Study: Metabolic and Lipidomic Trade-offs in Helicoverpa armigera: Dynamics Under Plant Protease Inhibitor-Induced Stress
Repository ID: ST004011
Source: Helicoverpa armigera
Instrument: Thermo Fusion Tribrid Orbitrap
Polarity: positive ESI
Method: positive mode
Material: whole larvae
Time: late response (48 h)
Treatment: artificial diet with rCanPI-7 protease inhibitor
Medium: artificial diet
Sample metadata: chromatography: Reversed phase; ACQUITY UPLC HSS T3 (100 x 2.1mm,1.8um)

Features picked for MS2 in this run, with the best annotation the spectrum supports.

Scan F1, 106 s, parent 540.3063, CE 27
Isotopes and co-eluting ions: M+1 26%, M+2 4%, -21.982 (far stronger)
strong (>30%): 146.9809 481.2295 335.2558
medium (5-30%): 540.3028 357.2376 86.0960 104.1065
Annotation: The ion is C26H48NNaO7P+. Class: Glycerophospholipids.
Annotated peaks: 540.3028 precursor; 481.2295 C23H39NaO7P+; 335.2558 C21H35O3+; 146.9809 C2H5NaO4P+; 104.1065 C5H14NO+; 86.0960 C5H12N+

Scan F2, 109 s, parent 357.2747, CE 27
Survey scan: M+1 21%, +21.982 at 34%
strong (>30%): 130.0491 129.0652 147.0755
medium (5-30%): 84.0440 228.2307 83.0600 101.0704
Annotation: Putatively Gln-C14:0 (C19H36N2O4, [M+H]+): C(CC)CCCCCCCCCCC(=O)NC(CCC(N)=O)C(=O)O The spectrum does not place double bonds or branches.
Annotated peaks: 228.2307 C14H30NO+; 147.0755 C5H11N2O3+; 130.0491 C5H8NO3+; 129.0652 C5H9N2O2+; 101.0704 C4H9N2O+; 84.0440 C4H6NO+; 83.0600 C4H7N2+

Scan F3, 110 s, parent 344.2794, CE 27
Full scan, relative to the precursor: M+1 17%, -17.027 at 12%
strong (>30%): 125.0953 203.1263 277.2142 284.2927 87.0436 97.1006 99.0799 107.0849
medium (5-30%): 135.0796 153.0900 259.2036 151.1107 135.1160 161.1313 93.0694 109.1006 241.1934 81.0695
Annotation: Ion formula probably C19H38NO4+. This ion alone may not settle the call.
Annotated peaks: 277.2142 C18H29O2+; 259.2036 C18H27O+; 241.1934 C18H25+; 203.1263 C10H19O4+; 161.1313 C12H17+; 153.0900 C9H13O2+; 151.1107 C10H15O+; 135.1160 C10H15+; 135.0796 C9H11O+; 125.0953 C8H13O+; 109.1006 C8H13+; 107.0849 C8H11+; 99.0799 C6H11O+; 97.1006 C7H13+; 93.0694 C7H9+; 87.0436 C4H7O2+; 81.0695 C6H9+

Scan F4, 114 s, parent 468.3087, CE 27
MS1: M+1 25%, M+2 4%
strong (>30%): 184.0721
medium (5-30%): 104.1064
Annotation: Level 3: LPC 14:0 | C22H46NO7P | [M+H]+.
Annotated peaks: 184.0721 C5H15NO4P+; 104.1064 C5H14NO+

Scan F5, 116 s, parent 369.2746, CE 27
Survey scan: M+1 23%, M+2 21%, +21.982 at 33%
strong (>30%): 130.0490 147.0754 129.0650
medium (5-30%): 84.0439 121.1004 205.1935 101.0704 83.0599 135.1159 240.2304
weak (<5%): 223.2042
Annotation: Ion C20H37N2O4+, likely [M+H]+ of C20H36N2O4; structure open. Class: Carboxylic acids and derivatives.
Annotated peaks: 240.2304 C15H30NO+; 223.2042 C15H27O+; 205.1935 C15H25+; 147.0754 C5H11N2O3+; 135.1159 C10H15+; 130.0490 C5H8NO3+; 129.0650 C5H9N2O2+; 121.1004 C9H13+; 101.0704 C4H9N2O+; 84.0439 C4H6NO+; 83.0599 C4H7N2+

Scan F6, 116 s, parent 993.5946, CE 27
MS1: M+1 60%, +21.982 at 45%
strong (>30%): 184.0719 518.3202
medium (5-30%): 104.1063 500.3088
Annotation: No confident match or formula.

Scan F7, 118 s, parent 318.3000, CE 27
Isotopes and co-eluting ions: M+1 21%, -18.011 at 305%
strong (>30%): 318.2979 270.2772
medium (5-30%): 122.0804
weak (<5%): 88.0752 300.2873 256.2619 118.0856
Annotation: The ion is C18H40NO3+.
Structure candidates for C18H39NO3 [M+H]+, most likely first: N,N-bis(2-hydroxyethyl)tetradecan-1-amine oxide, CCCCCCCCCCCCCC[N+]([O-])(CCO)CCO (27%); not listed (73%)
Annotated peaks: 318.2979 precursor; 300.2873 C18H38NO2+; 270.2772 C17H36NO+; 256.2619 C16H34NO+; 122.0804 C4H12NO3+; 118.0856 C5H12NO2+; 88.0752 C4H10NO+

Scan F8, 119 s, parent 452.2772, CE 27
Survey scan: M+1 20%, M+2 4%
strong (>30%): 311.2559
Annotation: Fragments are those of a lysophosphatidylethanolamine. Mass fits LPE 16:1, C21H42NO7P, as [M+H]+. The chain is known only by its carbons and double bonds.
Annotated peaks: 311.2559 C19H35O3+

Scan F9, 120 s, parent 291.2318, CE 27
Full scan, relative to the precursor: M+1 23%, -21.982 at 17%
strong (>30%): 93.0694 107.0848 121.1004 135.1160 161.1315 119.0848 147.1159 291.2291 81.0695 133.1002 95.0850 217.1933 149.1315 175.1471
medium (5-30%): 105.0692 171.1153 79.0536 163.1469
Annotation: The ion is C19H31O2+. Class: Fatty Acyls.
Annotated peaks: 291.2291 precursor; 217.1933 C16H25+; 175.1471 C13H19+; 163.1469 C12H19+; 161.1315 C12H17+; 149.1315 C11H17+; 147.1159 C11H15+; 135.1160 C10H15+; 133.1002 C10H13+; 121.1004 C9H13+; 119.0848 C9H11+; 107.0848 C8H11+; 105.0692 C8H9+; 95.0850 C7H11+; 93.0694 C7H9+; 81.0695 C6H9+; 79.0536 C6H7+

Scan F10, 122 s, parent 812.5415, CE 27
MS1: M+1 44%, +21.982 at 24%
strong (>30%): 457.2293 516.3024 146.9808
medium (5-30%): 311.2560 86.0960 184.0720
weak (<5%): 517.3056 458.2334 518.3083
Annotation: No confident match or formula.

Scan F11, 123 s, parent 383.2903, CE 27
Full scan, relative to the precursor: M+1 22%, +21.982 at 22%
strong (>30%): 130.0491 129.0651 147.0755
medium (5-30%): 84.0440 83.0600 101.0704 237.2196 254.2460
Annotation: C21H38N2O4, seen as [M+H]+: FA 16:1 amide of glutamine. The chain is known only by its carbons and double bonds.
Annotated peaks: 254.2460 C16H32NO+; 237.2196 C16H29O+; 147.0755 C5H11N2O3+; 130.0491 C5H8NO3+; 129.0651 C5H9N2O2+; 101.0704 C4H9N2O+; 84.0440 C4H6NO+; 83.0600 C4H7N2+

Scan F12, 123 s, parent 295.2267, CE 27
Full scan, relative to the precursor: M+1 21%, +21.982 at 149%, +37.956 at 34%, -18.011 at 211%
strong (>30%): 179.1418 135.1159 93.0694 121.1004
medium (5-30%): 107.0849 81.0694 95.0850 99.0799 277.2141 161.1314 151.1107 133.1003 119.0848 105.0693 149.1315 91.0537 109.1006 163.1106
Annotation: Ion C18H31O3+, likely [M+H]+ of C18H30O3; structure open.
Annotated peaks: 277.2141 C18H29O2+; 179.1418 C12H19O+; 163.1106 C11H15O+; 161.1314 C12H17+; 151.1107 C10H15O+; 149.1315 C11H17+; 135.1159 C10H15+; 133.1003 C10H13+; 121.1004 C9H13+; 119.0848 C9H11+; 109.1006 C8H13+; 107.0849 C8H11+; 105.0693 C8H9+; 99.0799 C6H11O+; 95.0850 C7H11+; 93.0694 C7H9+; 91.0537 C7H7+; 81.0694 C6H9+

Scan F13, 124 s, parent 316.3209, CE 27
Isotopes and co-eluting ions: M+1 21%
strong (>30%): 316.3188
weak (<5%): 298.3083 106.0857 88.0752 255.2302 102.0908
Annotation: The ion is C19H42NO2+.
Annotated peaks: 316.3188 precursor; 298.3083 C19H40NO+

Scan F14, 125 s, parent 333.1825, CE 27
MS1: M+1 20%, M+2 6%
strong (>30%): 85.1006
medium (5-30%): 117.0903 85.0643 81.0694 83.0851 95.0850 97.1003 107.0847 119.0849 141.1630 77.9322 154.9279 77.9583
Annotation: The ion is C18H30KO3+. This ion alone may not settle the call.
Annotated peaks: 141.1630 C10H21+; 119.0849 C9H11+; 117.0903 C6H13O2+; 107.0847 C8H11+; 97.1003 C7H13+; 95.0850 C7H11+; 85.1006 C6H13+; 85.0643 C5H9O+; 83.0851 C6H11+; 81.0694 C6H9+

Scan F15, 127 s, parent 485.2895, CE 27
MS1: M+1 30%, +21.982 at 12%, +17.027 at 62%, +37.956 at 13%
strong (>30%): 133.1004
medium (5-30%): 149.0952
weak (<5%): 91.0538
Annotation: [M+H]+ of C29H40O6; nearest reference CCCc1ccc(C2OC(C(O)CO)C3OC(c4ccc(CCC)cc4)OC(CCC)C3O2)cc1, or a close isomer. Class: Benzenoids / Benzene and substituted derivatives.
Annotated peaks: 149.0952 C10H13O+; 133.1004 C10H13+; 91.0538 C7H7+

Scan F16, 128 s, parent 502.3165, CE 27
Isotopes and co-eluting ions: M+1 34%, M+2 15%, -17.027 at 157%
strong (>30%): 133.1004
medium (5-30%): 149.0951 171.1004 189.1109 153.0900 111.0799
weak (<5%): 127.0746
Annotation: Level 3: C29H40O6 | [M+NH4]+ | CCCc1ccc(C2OC(C(O)CO)C3OC(c4ccc(CCC)cc4)OC(CCC)C3O2)cc1 or isomer. (Benzenoids / Benzene and substituted derivatives).
Annotated peaks: 189.1109 C9H17O4+; 171.1004 C9H15O3+; 153.0900 C9H13O2+; 149.0951 C10H13O+; 133.1004 C10H13+

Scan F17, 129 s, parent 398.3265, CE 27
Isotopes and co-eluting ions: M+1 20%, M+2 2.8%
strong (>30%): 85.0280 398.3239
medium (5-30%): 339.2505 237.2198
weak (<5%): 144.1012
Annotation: acylcarnitine; CAR 16:1; C23H43NO4; [M+H]+.
Annotated peaks: 398.3239 precursor; 339.2505 C20H35O4+; 237.2198 C16H29O+; 144.1012 C7H14NO2+; 85.0280 C4H5O2+

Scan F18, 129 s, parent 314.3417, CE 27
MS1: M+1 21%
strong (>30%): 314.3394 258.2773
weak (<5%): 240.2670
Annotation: The ion is C20H44NO+.
Annotated peaks: 314.3394 precursor; 258.2773 C16H36NO+; 240.2670 C16H34N+

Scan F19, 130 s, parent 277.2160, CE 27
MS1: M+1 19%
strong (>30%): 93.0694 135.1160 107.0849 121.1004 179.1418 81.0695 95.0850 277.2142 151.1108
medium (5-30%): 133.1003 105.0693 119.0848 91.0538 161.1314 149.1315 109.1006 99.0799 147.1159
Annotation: The ion is C18H29O2+.
Annotated peaks: 277.2142 precursor; 179.1418 C12H19O+; 161.1314 C12H17+; 151.1108 C10H15O+; 149.1315 C11H17+; 147.1159 C11H15+; 135.1160 C10H15+; 133.1003 C10H13+; 121.1004 C9H13+; 119.0848 C9H11+; 109.1006 C8H13+; 107.0849 C8H11+; 105.0693 C8H9+; 99.0799 C6H11O+; 95.0850 C7H11+; 93.0694 C7H9+; 91.0538 C7H7+; 81.0695 C6H9+

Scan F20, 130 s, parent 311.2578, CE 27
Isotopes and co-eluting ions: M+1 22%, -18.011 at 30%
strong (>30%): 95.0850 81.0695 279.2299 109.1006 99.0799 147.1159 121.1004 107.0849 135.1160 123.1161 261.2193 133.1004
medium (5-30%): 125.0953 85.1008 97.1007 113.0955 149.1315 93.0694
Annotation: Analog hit: FA 18:2;O | [M+H]+ | delta +14.0157 | +CH2. So [M+H]+ of C19H34O3. Likely change: one more CH2 (methylated form or homolog). The link is tentative.
Annotated peaks: 279.2299 C18H31O2+; 261.2193 C18H29O+; 149.1315 C11H17+; 147.1159 C11H15+; 135.1160 C10H15+; 133.1004 C10H13+; 125.0953 C8H13O+; 123.1161 C9H15+; 121.1004 C9H13+; 113.0955 C7H13O+; 109.1006 C8H13+; 107.0849 C8H11+; 99.0799 C6H11O+; 97.1007 C7H13+; 95.0850 C7H11+; 93.0694 C7H9+; 85.1008 C6H13+; 81.0695 C6H9+

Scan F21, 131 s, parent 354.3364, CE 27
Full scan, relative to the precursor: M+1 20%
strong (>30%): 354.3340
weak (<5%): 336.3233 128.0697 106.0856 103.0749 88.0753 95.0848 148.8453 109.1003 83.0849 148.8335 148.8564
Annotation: Ion formula probably C22H44NO2+.
Annotated peaks: 354.3340 precursor; 336.3233 C22H42NO+; 128.0697 C6H10NO2+; 109.1003 C8H13+; 106.0856 C4H12NO2+; 103.0749 C5H11O2+; 95.0848 C7H11+; 88.0753 C4H10NO+; 83.0849 C6H11+

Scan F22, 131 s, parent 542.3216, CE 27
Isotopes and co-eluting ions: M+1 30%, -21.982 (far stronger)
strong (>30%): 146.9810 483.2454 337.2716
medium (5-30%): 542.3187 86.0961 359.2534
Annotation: The ion is C26H50NNaO7P+.
Annotated peaks: 542.3187 precursor; 483.2454 C23H41NaO7P+; 359.2534 C21H36NaO3+; 337.2716 C21H37O3+; 146.9810 C2H5NaO4P+; 86.0961 C5H12N+

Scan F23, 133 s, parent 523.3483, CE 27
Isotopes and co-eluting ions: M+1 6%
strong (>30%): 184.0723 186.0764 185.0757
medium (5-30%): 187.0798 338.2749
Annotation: No annotation.

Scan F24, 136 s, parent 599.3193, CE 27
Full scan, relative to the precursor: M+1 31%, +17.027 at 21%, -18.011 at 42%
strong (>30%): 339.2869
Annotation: Ion C27H52O12P+, likely [M+H]+ of C27H51O12P; structure open. Class: Glycerophospholipids.
Annotated peaks: 339.2869 C21H39O3+

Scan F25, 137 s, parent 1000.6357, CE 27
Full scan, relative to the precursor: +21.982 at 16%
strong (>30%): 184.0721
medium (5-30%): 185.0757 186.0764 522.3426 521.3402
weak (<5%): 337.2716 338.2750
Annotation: Unknown.

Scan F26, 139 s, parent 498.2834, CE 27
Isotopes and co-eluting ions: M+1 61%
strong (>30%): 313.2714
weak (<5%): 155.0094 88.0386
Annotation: Not annotated.

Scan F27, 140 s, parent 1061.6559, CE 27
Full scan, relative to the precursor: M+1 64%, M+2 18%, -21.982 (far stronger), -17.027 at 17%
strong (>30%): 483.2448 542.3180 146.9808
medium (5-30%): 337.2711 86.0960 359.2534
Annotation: The ion is C52H100N2NaO14P2+. Class: Glycerophospholipids.
Annotated peaks: 146.9808 C2H5NaO4P+; 86.0960 C5H12N+

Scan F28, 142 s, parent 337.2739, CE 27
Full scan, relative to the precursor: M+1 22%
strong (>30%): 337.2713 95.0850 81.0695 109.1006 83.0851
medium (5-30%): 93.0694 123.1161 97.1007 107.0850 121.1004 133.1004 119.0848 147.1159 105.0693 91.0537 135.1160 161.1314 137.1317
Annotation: The ion is C21H37O3+.
Annotated peaks: 337.2713 precursor; 161.1314 C12H17+; 147.1159 C11H15+; 137.1317 C10H17+; 135.1160 C10H15+; 133.1004 C10H13+; 123.1161 C9H15+; 121.1004 C9H13+; 119.0848 C9H11+; 109.1006 C8H13+; 107.0850 C8H11+; 105.0693 C8H9+; 97.1007 C7H13+; 95.0850 C7H11+; 93.0694 C7H9+; 91.0537 C7H7+; 83.0851 C6H11+; 81.0695 C6H9+

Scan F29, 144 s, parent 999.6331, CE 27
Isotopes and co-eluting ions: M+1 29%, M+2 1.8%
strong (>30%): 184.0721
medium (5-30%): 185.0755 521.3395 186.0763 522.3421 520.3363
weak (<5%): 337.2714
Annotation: No annotation.
